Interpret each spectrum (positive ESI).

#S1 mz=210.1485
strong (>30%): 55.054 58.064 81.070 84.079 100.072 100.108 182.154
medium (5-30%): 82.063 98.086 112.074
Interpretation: Composition C12H20NO2+; not identified further. Eluted at 669 s.
Peak assignments: 182.154 C11H20NO+ (loss of CO); 112.074 C6H10NO+ (loss of C6H10O); 84.079 C5H10N+ (loss of C7H10O2); 81.070 C6H9+ (loss of C6H11NO2); 58.064 C3H8N+ (loss of C9H12O2); 55.054 C4H7+ (loss of C8H13NO2)

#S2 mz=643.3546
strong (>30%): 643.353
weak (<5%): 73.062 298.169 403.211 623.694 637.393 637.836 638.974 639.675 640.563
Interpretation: Unassigned. Eluted at 766 s.

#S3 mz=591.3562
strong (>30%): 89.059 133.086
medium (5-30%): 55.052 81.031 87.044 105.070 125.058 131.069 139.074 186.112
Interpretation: Best structure, with high confidence: HO-PEG13-OH, OCCOCCOCCOCCOCCOCCOCCOCCOCCOCCOCCOCCOCCO (C26H54O14, [M+H]+). Likely class: Organooxygen compounds. Eluted at 705 s.
Candidates for C26H54O14 [M+H]+, with the chance of each: 0.98 HO-PEG13-OH, OCCOCCOCCOCCOCCOCCOCCOCCOCCOCCOCCOCCOCCO; 0.02 something else
Peak assignments: 139.074 C8H11O2+; 133.086 C6H13O3+ from *CCOCCOCCO; 131.069 C6H11O3+; 105.070 C8H9+; 89.059 C4H9O2+ from *CCOCCO; 87.044 C4H7O2+

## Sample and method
Source: Mus musculus
Instrument: 6545 Q-TOF LC/MS
Latitude and longitude as deposited: 40.00 N, 83.02 W
Material: bronchoalveolar lavage fluid
Health: ARDS
Treatment: ARDS, LPS
Extract: chloroform-methanol-water (1:3:1)
Dataset: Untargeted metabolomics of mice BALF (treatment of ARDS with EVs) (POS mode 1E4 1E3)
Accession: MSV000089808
